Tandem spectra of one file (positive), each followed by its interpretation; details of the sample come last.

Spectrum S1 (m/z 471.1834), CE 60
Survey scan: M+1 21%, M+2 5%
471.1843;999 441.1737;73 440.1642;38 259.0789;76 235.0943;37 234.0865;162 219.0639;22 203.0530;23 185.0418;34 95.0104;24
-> C20H32NaO11+; most likely C20H32O11 as [M+Na]+. No structure assigned. Class: Benzene and substituted derivatives. Confidence 0.99. Elutes at 4.7 min.
Peak formulas, by exact mass: 95.0104: C3H4NaO2+; 185.0418: C6H10NaO5+; 203.0530: C6H12NaO6+; 234.0865: C11H15NaO4+•; 235.0943: C11H16NaO4+; 259.0789: C9H16NaO7+; 441.1737: C19H30NaO10+ loss of CH2O; 471.1843: precursor
Candidates for C20H32O11 [M+Na]+, with the chance of each: 0.19 COc1cc(CCCO)cc(OC)c1OC(CO)COC1OC(CO)C(O)C(O)C1O (in silico); 0.13 COc1cc(OC(CO)COC2OC(CO)C(O)C(O)C2O)c(OC)cc1CCCO; 0.68 not listed

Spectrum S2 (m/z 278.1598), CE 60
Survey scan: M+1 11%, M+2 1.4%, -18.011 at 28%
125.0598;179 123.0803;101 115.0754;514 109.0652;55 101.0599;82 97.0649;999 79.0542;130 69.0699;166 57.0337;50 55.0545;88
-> Ion formula C12H24NO6+; adduct and structure open. Confidence 0.99. Elutes at 4.8 min.
Peak formulas, by exact mass: 55.0545: C4H7+; 57.0337: C3H5O+; 69.0699: C5H9+; 79.0542: C6H7+ loss of C6H17NO6; 97.0649: C6H9O+ loss of C6H15NO5; 101.0599: C5H9O2+ loss of C7H15NO4; 109.0652: C7H9O+ loss of C5H15NO5; 115.0754: C6H11O2+ loss of C6H13NO4; 123.0803: C8H11O+ loss of C4H13NO5; 125.0598: C7H9O2+ loss of C5H15NO4

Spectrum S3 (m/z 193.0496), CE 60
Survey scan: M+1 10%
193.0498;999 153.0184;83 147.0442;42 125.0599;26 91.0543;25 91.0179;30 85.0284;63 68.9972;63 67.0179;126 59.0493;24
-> [M+H]+ of Noreugenin (C10H8O4); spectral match. Cc1cc(=O)c2c(O)cc(O)cc2o1 Stereochemistry is not determined. Compound class: Organoheterocyclic compounds / Benzopyrans. Elutes at 4.7 min.
Peak formulas, by exact mass: 67.0179: C4H3O+ loss of C6H6O3; 68.9972: C3HO2+ loss of C7H8O2; 85.0284: C4H5O2+ loss of C6H4O2; 91.0543: C7H7+ loss of C3H2O4; 147.0442: C9H7O2+ loss of CH2O2; 153.0184: C7H5O4+ loss of C3H4; 193.0498: precursor

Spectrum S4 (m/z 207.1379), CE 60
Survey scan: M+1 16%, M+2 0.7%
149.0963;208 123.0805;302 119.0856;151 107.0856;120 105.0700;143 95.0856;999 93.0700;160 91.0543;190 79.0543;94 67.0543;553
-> Ion formula C13H19O2+; adduct and structure open. Confidence 1.00. Elutes at 4.6 min.
Peak formulas, by exact mass: 67.0543: C5H7+ loss of C8H12O2; 79.0543: C6H7+ loss of C7H12O2; 91.0543: C7H7+ loss of C6H12O2; 93.0700: C7H9+ loss of C6H10O2; 95.0856: C7H11+ loss of C6H8O2; 105.0700: C8H9+ loss of C5H10O2; 107.0856: C8H11+ loss of C5H8O2; 119.0856: C9H11+ loss of C4H8O2; 123.0805: C8H11O+ loss of C5H8O; 149.0963: C10H13O+ loss of C3H6O

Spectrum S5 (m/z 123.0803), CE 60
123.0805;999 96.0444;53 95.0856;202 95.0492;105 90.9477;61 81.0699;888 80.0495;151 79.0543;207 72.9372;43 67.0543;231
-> C8H11O+; most likely C8H10O as [M+H]+. No structure assigned. Confidence 0.96. Elutes at 4.7 min.
Peak formulas, by exact mass: 67.0543: C5H7+ loss of C3H4O; 79.0543: C6H7+ loss of C2H4O; 81.0699: C6H9+ loss of C2H2O; 95.0492: C6H7O+ loss of C2H4; 95.0856: C7H11+ loss of CO; 123.0805: precursor
Candidates for C8H10O [M+H]+, with the chance of each: 0.07 4-Ethylphenol, CCc1ccc(O)cc1; 0.07 1-Phenylethanol, CC(O)c1ccccc1; 0.04 2-Ethylphenol, CCc1ccccc1O; 0.03 2-Methylbenzyl alcohol, Cc1ccccc1CO; 0.79 not listed

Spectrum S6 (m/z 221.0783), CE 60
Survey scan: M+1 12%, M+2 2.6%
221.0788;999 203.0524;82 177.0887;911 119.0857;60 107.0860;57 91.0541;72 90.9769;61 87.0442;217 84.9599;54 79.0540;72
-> C10H14NaO4+; most likely C10H14O4 as [M+Na]+. No structure assigned. Confidence 0.95. Elutes at 4.9 min.
Peak formulas, by exact mass: 79.0540: C6H7+ loss of C4H7NaO4; 87.0442: C4H7O2+ loss of C6H7NaO2; 91.0541: C7H7+ loss of C3H7NaO4; 107.0860: C8H11+ loss of C2H3NaO4; 119.0857: C9H11+ loss of CH3NaO4; 177.0887: C9H14NaO2+ loss of CO2; 221.0788: precursor

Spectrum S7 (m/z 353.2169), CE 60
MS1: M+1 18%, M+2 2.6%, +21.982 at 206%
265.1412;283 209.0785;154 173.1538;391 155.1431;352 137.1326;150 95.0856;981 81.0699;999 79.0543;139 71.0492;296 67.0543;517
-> C16H33O8+; most likely C16H32O8 as [M+H]+. No structure assigned. Class: Fatty Acyls. Confidence 0.97. Elutes at 4.8 min.
Peak formulas, by exact mass: 67.0543: C5H7+; 71.0492: C4H7O+; 79.0543: C6H7+; 81.0699: C6H9+; 95.0856: C7H11+; 137.1326: C10H17+; 155.1431: C10H19O+ loss of C6H14O7; 173.1538: C10H21O2+ loss of C6H12O6

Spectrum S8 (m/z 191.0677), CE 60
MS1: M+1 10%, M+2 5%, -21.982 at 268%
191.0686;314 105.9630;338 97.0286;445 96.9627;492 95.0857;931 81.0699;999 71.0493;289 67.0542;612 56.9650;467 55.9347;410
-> Ion formula C9H12NaO3+; adduct and structure open. Another ion of the same compound would help confirm this. Confidence 0.98. Elutes at 4.8 min.
Peak formulas, by exact mass: 67.0542: C5H7+ loss of C4H5NaO3; 71.0493: C4H7O+ loss of C5H5NaO2; 81.0699: C6H9+ loss of C3H3NaO3; 95.0857: C7H11+ loss of C2HNaO3; 97.0286: C5H5O2+ loss of C4H7NaO; 191.0686: precursor

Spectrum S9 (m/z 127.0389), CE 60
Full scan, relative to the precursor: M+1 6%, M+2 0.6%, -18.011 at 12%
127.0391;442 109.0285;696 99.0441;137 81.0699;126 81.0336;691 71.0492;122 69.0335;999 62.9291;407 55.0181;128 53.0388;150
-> Level 3: related to the [M+H-H2O]+ ion of Monomethyl glutaric acid, COC(=O)CCCC(=O)O, with -H2 (-2.0157 Da). 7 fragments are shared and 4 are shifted. Ion formula C6H7O3+. Treat the relationship as a lead only. Elutes at 4.8 min.
Peak formulas, by exact mass: 53.0388: C4H5+ loss of C2H2O3; 55.0181: C3H3O+ loss of C3H4O2; 69.0335: C4H5O+ loss of C2H2O2; 71.0492: C4H7O+ loss of C2O2; 81.0336: C5H5O+ loss of CH2O2; 99.0441: C5H7O2+ loss of CO; 109.0285: C6H5O2+ loss of H2O; 127.0391: precursor

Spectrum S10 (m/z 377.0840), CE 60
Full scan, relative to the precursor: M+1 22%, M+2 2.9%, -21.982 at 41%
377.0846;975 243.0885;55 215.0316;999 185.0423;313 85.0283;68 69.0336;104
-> C16H18NaO9+; most likely C16H18O9 as [M+Na]+. No structure assigned. Confidence 0.98. Elutes at 4.7 min.
Peak formulas, by exact mass: 69.0336: C4H5O+; 85.0283: C4H5O2+; 185.0423: C6H10NaO5+ loss of C10H8O4; 215.0316: C10H8NaO4+ loss of C6H10O5; 377.0846: precursor

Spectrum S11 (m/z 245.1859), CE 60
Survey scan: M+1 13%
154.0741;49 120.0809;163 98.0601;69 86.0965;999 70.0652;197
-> C12H25N2O3+; most likely C12H24N2O3 as [M+H]+. No structure assigned. Class: Carboxylic acids and derivatives. Confidence 0.99. Elutes at 4.7 min.
Peak formulas, by exact mass: 70.0652: C4H8N+ loss of C8H17NO3; 86.0965: C5H12N+ loss of C7H13NO3; 98.0601: C5H8NO+ loss of C7H17NO2; 120.0809: C8H10N+ loss of C4H15NO3
Candidates for C12H24N2O3 [M+H]+, with the chance of each: 0.08 Isoleucylisoleucine, CCC(C)C(N)C(=O)NC(C(=O)O)C(C)CC; 0.06 H-Leu-Ile-OH, CCC(C)C(NC(=O)C(N)CC(C)C)C(=O)O; 0.05 Leucylleucine, CC(C)CC(N)C(=O)NC(CC(C)C)C(=O)O; 0.04 H-Ile-Leu-OH, CCC(C)C(N)C(=O)NC(CC(C)C)C(=O)O; 0.77 not listed

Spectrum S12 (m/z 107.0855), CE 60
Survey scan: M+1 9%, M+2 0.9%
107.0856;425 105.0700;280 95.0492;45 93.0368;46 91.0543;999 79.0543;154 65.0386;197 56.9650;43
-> Ion formula C8H11+; adduct and structure open. Confidence 1.00. Elutes at 4.7 min.
Peak formulas, by exact mass: 65.0386: C5H5+ loss of C3H6; 79.0543: C6H7+ loss of C2H4; 91.0543: C7H7+ loss of CH4; 107.0856: precursor

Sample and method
Organism: Cormus domestica
Acquired on: Thermo Q Exactive Orbitrap
Study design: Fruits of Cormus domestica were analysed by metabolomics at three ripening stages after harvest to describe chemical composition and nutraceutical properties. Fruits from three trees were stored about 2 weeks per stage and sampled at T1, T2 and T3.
Run details: time: T3 (ripening stage 3); extract: ethanol:water 4:1; method: positive mode, data-dependent top5 MS2; material: fruit; chromatography: Reversed phase; ACQUITY UPLC BEH C18 (100 x 2.1mm,1.7um)
Project: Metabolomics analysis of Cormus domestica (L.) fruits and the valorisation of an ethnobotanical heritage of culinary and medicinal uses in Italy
